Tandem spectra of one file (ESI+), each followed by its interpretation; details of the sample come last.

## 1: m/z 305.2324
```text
"79.054","3"
"83.086","2"
"89.060","9" <C4H9O2+>
"97.101","5" <C7H13+>
"99.044","3"
"107.070","7" <C4H11O3+ loss of C12H22O2>
"107.085","3"
"125.096","3"
"163.133","10" <C8H19O3+ loss of C8H14O2>
"187.133","100" <C10H19O3+ loss of C6H14O2>
"257.267","12"
"282.108","4"
"287.165","3"
"287.201","4"
```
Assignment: Ion C16H33O5+, likely [M+H]+ of C16H32O5; structure open. Retention 9.2 min.
Possible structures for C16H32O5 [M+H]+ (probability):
0.13 CCCCOCCOCCOC(=O)CCCCCCCO (in silico)
0.87 other

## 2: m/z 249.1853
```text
"111.044","5" <C6H7O2+ loss of C10H18>
"119.086","5" <C9H11+ loss of C7H14O2>
"133.101","9" <C10H13+ loss of C6H12O2>
"147.117","9" <C11H15+ loss of C5H10O2>
"161.096","31" <C11H13O+ loss of C5H12O>
"173.133","5" <C13H17+ loss of C3H8O2>
"175.058","8"
"175.112","7" <C12H15O+ loss of C4H10O>
"189.128","6" <C13H17O+ loss of C3H8O>
"189.164","9" <C14H21+ loss of C2H4O2>
"191.143","8" <C13H19O+ loss of C3H6O>
"213.164","8" <C16H21+ loss of 2 H2O>
"231.175","100" <C16H23O+ loss of H2O>
"249.185","73" <precursor>
```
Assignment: Ion C16H25O2+, likely [M+H]+ of C16H24O2; structure open. Retention 9.2 min.

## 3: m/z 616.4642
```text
"81.070","4"
"83.049","2"
"87.044","3"
"89.060","3"
"97.065","5" <C6H9O+>
"99.080","7" <C6H11O+>
"101.096","5" <C6H13O+>
"115.076","23" <C6H11O2+>
"117.091","100" <C6H13O2+>
"149.060","2"
"157.123","4"
"175.133","47" <C9H19O3+>
"233.175","19" <C12H25O4+>
"291.216","5" <C15H31O5+>
```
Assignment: [M+NH4]+ of C30H62O11: PPG (10), CC(O)COC(C)COC(C)COC(C)COC(C)COC(C)COC(C)COC(C)COC(C)COC(C)CO, or an isomer much like it. Class: Organooxygen compounds. Retention 9.2 min.
Possible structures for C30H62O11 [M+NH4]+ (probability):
0.48 PPG (10), CC(O)COC(C)COC(C)COC(C)COC(C)COC(C)COC(C)COC(C)COC(C)COC(C)CO
0.10 CC(O)COC(C)COC(C)COC(C)COC(C)COCC(C)OCC(C)OCC(C)OCC(C)OCC(C)O
0.42 other

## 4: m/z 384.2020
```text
"83.049","4"
"95.086","2"
"101.060","11" <C5H9O2+>
"105.034","37" <C7H5O+>
"111.044","17" <C6H7O2+>
"123.081","3"
"129.055","9" <C6H9O3+>
"147.066","2"
"163.076","100" <C10H11O2+>
"169.086","4" <C9H13O3+>
"187.097","60" <C9H15O4+ loss of C10H15NO3>
"239.127","2"
```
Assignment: Ion C19H30NO7+, likely [M+NH4]+ of C19H26O7; structure open. Retention 9.3 min.

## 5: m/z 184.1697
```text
"83.086","1"
"86.097","1"
"110.096","1"
"128.107","16" <C7H14NO+ loss of C4H8>
"128.143","10" <C8H18N+ loss of C3H4O>
"130.159","20" <C8H20N+ loss of C3H2O>
"184.170","100" <precursor>
```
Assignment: Ion C11H22NO+, likely [M+H]+ of C11H21NO; structure open. Retention 9.3 min.
Possible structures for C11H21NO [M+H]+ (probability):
0.14 N,N-dibutylprop-2-enamide, C=CC(=O)N(CCCC)CCCC
0.86 other

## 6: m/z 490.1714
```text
"149.023","31" <C8H5O3+>
"175.039","3"
"193.050","27" <C10H9O4+>
"237.076","5" <C12H13O5+>
"281.102","11" <C14H17O6+>
"341.066","8" <C18H13O7+ loss of C6H15NO3>
"359.077","3"
"385.092","18" <C20H17O8+ loss of C4H11NO2>
"429.118","30" <C22H21O9+ loss of C2H7NO>
"473.145","100" <C24H25O10+ loss of NH3>
```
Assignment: Ion C24H28NO10+, likely [M+NH4]+ of C24H24O10; structure open. Class: Carboxylic acids and derivatives. Retention 9.3 min.
Possible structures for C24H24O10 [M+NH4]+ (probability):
0.22 O=C1OCCOCCOC(=O)c2ccc(cc2)C(=O)OCCOCCOC(=O)c2ccc1cc2
0.13 O=C1OCCOCCOC(=O)c2cccc(c2)C(=O)OCCOCCOC(=O)c2cccc1c2
0.05 O=C1OCCOCCOC(=O)c2ccccc2C(=O)OCCOCCOC(=O)c2ccccc21
0.60 other

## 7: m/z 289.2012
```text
"81.070","5" <C6H9+>
"91.054","7" <C7H7+ loss of C8H22O5>
"93.070","6" <C7H9+ loss of C8H20O5>
"95.086","7" <C7H11+ loss of C8H18O5>
"99.044","20" <C5H7O2+ loss of C10H22O3>
"103.039","10" <C4H7O3+ loss of C11H22O2>
"103.075","13" <C5H11O2+ loss of C10H18O3>
"109.101","28" <C8H13+ loss of C7H16O5>
"119.086","15" <C9H11+ loss of C6H18O5>
"121.101","6" <C9H13+ loss of C6H16O5>
"137.096","12" <C9H13O+ loss of C6H16O4>
"181.122","8"
"199.133","100" <C11H19O3+ loss of C4H10O2>
"213.149","80" <C12H21O3+ loss of C3H8O2>
```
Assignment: Ion C15H29O5+, likely [M+H]+ of C15H28O5; structure open. Retention 9.4 min.

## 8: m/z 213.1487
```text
"81.070","18" <C6H9+ loss of C6H12O3>
"91.054","20" <C7H7+ loss of C5H14O3>
"93.070","23" <C7H9+ loss of C5H12O3>
"95.086","39" <C7H11+ loss of C5H10O3>
"99.044","100" <C5H7O2+ loss of C7H14O>
"103.039","23" <C4H7O3+ loss of C8H14>
"107.086","17" <C8H11+ loss of C4H10O3>
"109.101","28" <C8H13+ loss of C4H8O3>
"119.086","26" <C9H11+ loss of C3H10O3>
"121.101","26" <C9H13+ loss of C3H8O3>
"135.117","14" <C10H15+ loss of C2H6O3>
"137.096","16" <C9H13O+ loss of C3H8O2>
"181.123","15" <C11H17O2+ loss of CH4O>
"213.148","84" <precursor>
```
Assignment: Composition C12H21O3+; not identified further. Retention 9.4 min.

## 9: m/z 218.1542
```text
"109.065","2"
"118.065","3"
"119.049","100" <C8H7O+ loss of C6H13N>
"146.097","4"
"164.107","36" <C10H14NO+ loss of C4H6>
"218.154","91" <precursor>
```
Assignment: Ion C14H20NO+, likely [M+H]+ of C14H19NO; structure open. Class: Benzene and substituted derivatives. Retention 9.5 min.

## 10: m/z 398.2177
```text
"95.049","3"
"97.101","3"
"102.128","2"
"105.034","61" <C7H5O+>
"107.086","2"
"125.096","4" <C8H13O+>
"149.060","100" <C9H9O2+>
"215.128","74" <C11H19O4+ loss of C9H13NO3>
"259.154","5" <C13H23O5+ loss of C7H9NO2>
```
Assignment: Ion C20H32NO7+, likely [M+NH4]+ of C20H28O7; structure open. Class: Benzene and substituted derivatives. Retention 9.5 min.
Possible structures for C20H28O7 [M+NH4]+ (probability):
0.14 O=C(O)CCCCCCCC(=O)OCCOCCOC(=O)c1ccccc1 (in silico)
0.86 other

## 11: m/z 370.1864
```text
"105.034","17" <C7H5O+>
"111.044","5" <C6H7O2+>
"115.075","4"
"119.086","3"
"129.055","2"
"143.071","2"
"149.060","100" <C9H9O2+>
"155.070","11" <C8H11O3+>
"187.097","42" <C9H15O4+ loss of C9H13NO3>
```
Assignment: Ion C18H28NO7+, likely [M+NH4]+ of C18H24O7; structure open. Class: Benzene and substituted derivatives. Retention 9.5 min.

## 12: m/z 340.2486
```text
"93.070","6" <C7H9+>
"95.086","100" <C7H11+>
"107.086","5" <C8H11+>
"109.101","8" <C8H13+>
"113.096","10" <C7H13O+>
"121.101","11" <C9H13+>
"135.080","7" <C9H11O+>
"135.117","7" <C10H15+>
"161.096","8" <C11H13O+ loss of C8H21NO3>
"181.122","16" <C11H17O2+ loss of C8H17NO2>
"209.117","17" <C12H17O3+ loss of C7H17NO>
"229.159","10" <C16H21O+ loss of C3H13NO3>
"287.201","35" <C19H27O2+ loss of 2 H2O + NH3>
"305.211","85" <C19H29O3+ loss of H2O + NH3>
```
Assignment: Composition C19H34NO4+; not identified further. Retention 9.5 min.

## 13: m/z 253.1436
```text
"81.070","3"
"95.049","3"
"95.086","3"
"98.984","34"
"105.034","80" <C7H5O+ loss of C7H16O3>
"107.086","3"
"109.101","3"
"121.101","3"
"125.096","4"
"131.107","4"
"133.101","3"
"147.117","2"
"163.076","100" <C10H11O2+ loss of C4H10O2>
"235.169","5"
```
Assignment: Ion C14H21O4+, likely [M+H]+ of C14H20O4; structure open. Class: Benzene and substituted derivatives. Retention 9.5 min.

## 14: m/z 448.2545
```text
"83.049","4"
"101.060","5" <C5H9O2+>
"111.044","19" <C6H7O2+>
"129.055","7" <C6H9O3+>
"155.070","34" <C8H11O3+>
"173.081","40" <C8H13O4+>
"179.107","4"
"197.117","2"
"199.097","3"
"217.107","38" <C10H17O5+>
"241.144","4"
"345.155","7" <C16H25O8+ loss of C5H13NO>
"431.228","100" <C21H35O9+ loss of NH3>
```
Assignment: Ion C21H38NO9+, likely [M+NH4]+ of C21H34O9; structure open. Retention 9.5 min.

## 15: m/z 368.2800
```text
"95.086","49" <C7H11+>
"107.086","47" <C8H11+>
"109.101","43" <C8H13+>
"121.102","31" <C9H13+>
"123.081","36" <C8H11O+>
"165.091","51" <C10H13O2+>
"167.107","36" <C10H15O2+>
"172.134","45" <C9H18NO2+ loss of C12H20O2>
"249.185","41" <C16H25O2+ loss of C5H13NO2>
"277.180","91"
"333.206","36"
"333.243","100" <C21H33O3+ loss of H2O + NH3>
"350.285","46"
"351.253","71" <C21H35O4+ loss of NH3>
```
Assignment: Composition C21H38NO4+; not identified further. Retention 9.6 min.

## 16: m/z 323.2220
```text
"93.070","11" <C7H9+>
"95.086","35" <C7H11+>
"107.086","12" <C8H11+>
"109.101","15" <C8H13+>
"113.096","21" <C7H13O+>
"115.076","66" <C6H11O2+>
"116.079","39"
"121.101","10" <C9H13+>
"133.065","100" <C9H9O+ loss of C10H22O3>
"161.060","85" <C10H9O2+ loss of C9H22O2>
"246.194","39"
"287.201","18" <C19H27O2+ loss of 2 H2O>
"305.212","15" <C19H29O3+ loss of H2O>
"323.219","11" <precursor>
```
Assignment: Composition C19H31O4+; not identified further. Retention 9.7 min.

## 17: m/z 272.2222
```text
"81.070","8" <C6H9+ loss of C9H21NO3>
"95.086","16" <C7H11+ loss of C8H19NO3>
"112.112","40" <C7H14N+ loss of C8H16O3>
"121.101","11" <C9H13+ loss of C6H17NO3>
"128.071","22" <C6H10NO2+ loss of C9H20O>
"156.102","93" <C8H14NO2+ loss of C7H16O>
"172.133","48" <C9H18NO2+ loss of C6H12O>
"177.164","16" <C13H21+ loss of C2H9NO3>
"194.190","19" <C13H24N+ loss of C2H6O3>
"195.175","8" <C13H23O+ loss of C2H7NO2>
"222.186","7" <C14H24NO+ loss of CH6O2>
"237.185","17" <C15H25O2+ loss of H2O + NH3>
"240.196","100" <C14H26NO2+ loss of CH4O>
"255.196","7" <C15H27O3+ loss of NH3>
```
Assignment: Composition C15H30NO3+; not identified further. Retention 9.7 min.

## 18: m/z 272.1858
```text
"84.081","4"
"112.112","35" <C7H14N+ loss of C7H12O4>
"128.071","17" <C6H10NO2+ loss of C8H16O2>
"130.123","3"
"156.102","100" <C8H14NO2+ loss of C6H12O2>
"172.133","64" <C9H18NO2+ loss of C5H8O2>
"212.165","2"
```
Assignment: Composition C14H26NO4+; not identified further. Class: Piperidines. Retention 9.7 min.

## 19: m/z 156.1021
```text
"84.081","4" <C5H10N+ loss of C3H4O2>
"84.088","2"
"96.089","2"
"97.065","3" <C6H9O+ loss of C2H5NO>
"113.107","16"
"114.055","2"
"128.071","62" <C6H10NO2+ loss of C2H4>
"156.102","100" <precursor>
```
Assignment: Composition C8H14NO2+; not identified further. Retention 9.8 min.

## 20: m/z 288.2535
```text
"88.076","50" <C4H10NO+>
"95.086","3"
"106.086","100" <C4H12NO2+ loss of C12H22O>
"227.201","25" <C14H27O2+ loss of C2H7NO>
"270.243","4"
"288.252","17" <precursor>
```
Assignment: [M+H]+ of C16H33NO3: Lauryl diethanolamide, CCCCCCCCCCCC(=O)N(CCO)CCO, or an isomer much like it. Class: Fatty Acyls. Retention 9.8 min.

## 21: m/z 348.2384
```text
"101.060","24" <C5H9O2+>
"111.044","100" <C6H7O2+>
"115.076","40" <C6H11O2+>
"129.055","57" <C6H9O3+>
"135.117","25" <C10H15+>
"143.070","57" <C7H11O3+>
"147.065","21" <C6H11O4+>
"153.128","43" <C10H17O+ loss of C7H17NO5>
"161.081","56" <C7H13O4+ loss of C10H21NO2>
"185.154","26" <C11H21O2+ loss of C6H13NO4>
"281.175","18" <C16H25O4+ loss of CH9NO2>
"299.186","15" <C16H27O5+ loss of CH7NO>
"330.316","21"
"331.220","14"
```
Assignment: Ion C17H34NO6+, likely [M+NH4]+ of C17H30O6; structure open. Class: Fatty Acyls. Retention 9.8 min.

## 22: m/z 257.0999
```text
"105.034","5" <C7H5O+ loss of C9H12S>
"197.133","2"
"211.058","5" <C14H11S+ loss of C2H6O>
"211.148","3"
"215.143","3"
"225.073","10" <C15H13S+ loss of CH4O>
"239.143","5"
"240.097","100" <C16H16S+•>
"257.099","75" <precursor>
```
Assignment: Ion C16H17OS+, likely [M+H]+ of C16H16OS; structure open. Retention 9.8 min.
Possible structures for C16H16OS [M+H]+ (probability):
0.04 3-ethyl-8-methyl-6H-benzo[c]thiochromene 5-oxide, CCc1ccc2c(c1)S(=O)Cc1cc(C)ccc1-2
0.03 2,9,9-trimethylthioxanthene 10-oxide, Cc1ccc2c(c1)C(C)(C)c1ccccc1S2=O
0.03 CCc1ccc2c(c1)S(=O)c1cc(CC)ccc1-2 (in silico)
0.90 other

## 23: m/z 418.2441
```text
"83.049","4"
"101.060","8" <C5H9O2+>
"111.044","24" <C6H7O2+>
"129.055","15" <C6H9O3+>
"137.096","2"
"147.065","6" <C6H11O4+>
"165.091","3"
"167.086","4" <C13H11+>
"183.102","6" <C10H15O3+>
"201.112","60" <C10H17O4+>
"255.160","5" <C14H23O4+ loss of C6H13NO4>
"273.170","8" <C14H25O5+ loss of C6H11NO3>
"401.218","100" <C20H33O8+ loss of NH3>
```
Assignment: Composition C20H36NO8+; not identified further. Class: Carboxylic acids and derivatives. Retention 9.8 min.

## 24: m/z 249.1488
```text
"95.086","40" <C7H11+ loss of C8H10O3>
"111.044","100" <C6H7O2+ loss of C9H14O>
"115.076","38" <C6H11O2+ loss of C9H10O>
"119.086","48" <C9H11+ loss of C6H10O3>
"129.055","90" <C6H9O3+ loss of C9H12>
"130.058","55"
"147.065","44"
"172.105","40"
"173.133","45" <C13H17+ loss of C2H4O3>
"189.164","56"
"191.143","48" <C13H19O+ loss of C2H2O2>
"231.139","41" <C15H19O2+ loss of H2O>
"231.175","75"
"249.150","56" <precursor>
```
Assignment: Composition C15H21O3+; not identified further. Retention 9.9 min.

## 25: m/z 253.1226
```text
"105.034","5" <C7H5O+ loss of C10H12O>
"175.075","80" <C11H11O2+ loss of C6H6>
"178.078","2"
"193.101","8" <C15H13+ loss of C2H4O2>
"207.081","9" <C15H11O+ loss of C2H6O>
"211.094","5"
"220.088","4"
"235.112","100" <C17H15O+ loss of H2O>
"253.122","62" <precursor>
```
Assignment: Ion C17H17O2+, likely [M+H]+ of C17H16O2; structure open. Retention 9.9 min.

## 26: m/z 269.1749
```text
"81.070","8" <C6H9+ loss of C9H16O4>
"95.086","12" <C7H11+ loss of C8H14O4>
"109.101","18" <C8H13+ loss of C7H12O4>
"121.101","10" <C9H13+ loss of C6H12O4>
"135.081","8" <C9H11O+ loss of C6H14O3>
"137.096","9" <C9H13O+ loss of C6H12O3>
"139.076","8" <C8H11O2+ loss of C7H14O2>
"139.112","100" <C9H15O+ loss of C6H10O3>
"149.133","11" <C11H17+ loss of C4H8O4>
"195.138","60" <C12H19O2+ loss of C3H6O2>
"227.144","8"
"251.143","12"
"251.201","19"
"252.097","42"
```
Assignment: Composition C15H25O4+; not identified further. Another ion of the same compound would help confirm this. Retention 9.9 min.

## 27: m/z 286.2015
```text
"81.070","13" <C6H9+>
"95.086","100" <C7H11+ loss of C8H17NO4>
"109.101","18" <C8H13+ loss of C7H15NO4>
"121.101","11" <C9H13+ loss of C6H15NO4>
"139.075","14" <C8H11O2+ loss of C7H17NO2>
"141.091","38" <C8H13O2+ loss of C7H15NO2>
"158.118","72" <C8H16NO2+ loss of C7H12O2>
"159.102","62" <C8H15O3+ loss of C7H13NO>
"167.107","16" <C10H15O2+ loss of C5H13NO2>
"195.138","52" <C12H19O2+ loss of C3H9NO2>
"233.191","15"
"251.201","44"
"269.175","59" <C15H25O4+ loss of NH3>
"269.210","18"
```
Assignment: Composition C15H28NO4+; not identified further. Retention 9.9 min.

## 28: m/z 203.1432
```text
"79.055","5" <C6H7+ loss of C8H12O>
"81.070","14" <C6H9+ loss of C8H10O>
"83.049","9" <C5H7O+ loss of C9H12>
"119.086","4" <C9H11+ loss of C5H8O>
"121.101","7" <C9H13+ loss of C5H6O>
"133.101","3" <C10H13+ loss of C4H6O>
"143.086","3" <C11H11+ loss of C3H8O>
"145.102","3" <C11H13+ loss of C3H6O>
"147.081","8" <C10H11O+ loss of C4H8>
"157.101","4" <C12H13+ loss of C2H6O>
"161.096","13" <C11H13O+ loss of C3H6>
"175.112","4" <C12H15O+ loss of C2H4>
"185.133","5" <C14H17+ loss of H2O>
"203.143","100" <precursor>
```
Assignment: Composition C14H19O+; not identified further. Retention 10.0 min.

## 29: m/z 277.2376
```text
"83.086","14" <C6H11+ loss of C9H22O4>
"85.101","25" <C6H13+ loss of C9H20O4>
"89.060","100"
"95.086","9" <C7H11+ loss of C8H22O4>
"97.101","13" <C7H13+ loss of C8H20O4>
"133.086","18"
"133.101","10" <C10H13+ loss of C5H20O4>
"151.097","42" <C6H15O4+ loss of C9H18>
"175.058","15"
"185.133","9"
"189.074","41"
"203.088","13"
"259.172","10"
"259.206","10"
```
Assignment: Ion C15H33O4+, likely [M+H]+ of C15H32O4; structure open. Retention 10.0 min.
Possible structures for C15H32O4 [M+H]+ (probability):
0.17 2-[2-(2-nonoxyethoxy)ethoxy]ethanol, CCCCCCCCCOCCOCCOCCO
0.83 other

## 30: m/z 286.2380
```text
"81.070","7" <C6H9+>
"83.086","4" <C6H11+>
"95.086","12" <C7H11+ loss of C9H21NO3>
"107.086","4" <C8H11+ loss of C8H21NO3>
"109.101","10" <C8H13+ loss of C8H19NO3>
"121.101","9" <C9H13+ loss of C7H19NO3>
"135.117","9" <C10H15+ loss of C6H17NO3>
"152.143","5" <C10H18N+ loss of C6H14O3>
"191.180","13" <C14H23+ loss of C2H9NO3>
"201.164","4" <C15H21+ loss of CH11NO3>
"208.206","16" <C14H26N+ loss of C2H6O3>
"209.190","7" <C14H25O+ loss of C2H7NO2>
"236.201","9" <C15H26NO+ loss of CH6O2>
"254.212","100" <C15H28NO2+ loss of CH4O>
```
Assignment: Composition C16H32NO3+; not identified further. Retention 10.0 min.

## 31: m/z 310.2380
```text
"98.984","20"
"139.016","52"
"140.019","14"
"187.148","8"
"197.057","22"
"198.061","17"
"215.180","9" <C16H23+ loss of C2H9NO3>
"217.159","74" <C15H21O+ loss of C3H11NO2>
"229.195","9" <C17H25+ loss of CH7NO3>
"239.180","7" <C18H23+ loss of H9NO3>
"247.206","6" <C17H27O+ loss of CH5NO2>
"257.190","100" <C18H25O+ loss of 2 H2O + NH3>
"275.201","35" <C18H27O2+ loss of H2O + NH3>
"293.211","63" <C18H29O3+ loss of NH3>
```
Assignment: Ion C18H32NO3+, likely [M+NH4]+ of C18H28O3; structure open. Retention 10.1 min.

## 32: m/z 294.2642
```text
"85.101","19" <C6H13+>
"89.060","100"
"107.070","5" <C4H11O3+ loss of C11H25NO>
"133.086","32"
"151.097","84" <C6H15O4+ loss of C9H21N>
"215.201","4"
"277.238","32" <C15H33O4+ loss of NH3>
```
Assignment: Ion C15H36NO4+, likely [M+NH4]+ of C15H32O4; structure open. Class: Organooxygen compounds. Retention 10.1 min.
Possible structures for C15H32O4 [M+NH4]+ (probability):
0.45 2-[2-(2-nonoxyethoxy)ethoxy]ethanol, CCCCCCCCCOCCOCCOCCO
0.04 2-[2-[2-(7-methyloctoxy)ethoxy]ethoxy]ethanol, CC(C)CCCCCCOCCOCCOCCO
0.51 other

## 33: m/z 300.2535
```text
"81.070","12" <C6H9+>
"97.101","10" <C7H13+>
"109.101","48" <C8H13+ loss of C9H21NO3>
"111.117","12" <C8H15+ loss of C9H19NO3>
"121.101","14" <C9H13+ loss of C8H21NO3>
"127.112","90" <C8H15O+ loss of C9H19NO2>
"139.112","48" <C9H15O+ loss of C8H19NO2>
"155.107","24" <C9H15O2+ loss of C8H19NO>
"156.138","100" <C9H18NO+ loss of C8H16O2>
"172.133","45" <C9H18NO2+ loss of C8H16O>
"173.117","41" <C9H17O3+ loss of C8H17N>
"174.149","13" <C9H20NO2+ loss of C8H14O>
"283.227","27" <C17H31O3+ loss of NH3>
"300.255","19" <precursor>
```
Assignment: Composition C17H34NO3+; not identified further. Retention 10.1 min.

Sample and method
Source given for the study: environmental samples
Mass spectrometer: Q Exactive
Material: reef water dissolved organic matter
Setting: coral reef
Title: Moorea2021 Diel PearlJam Recharge
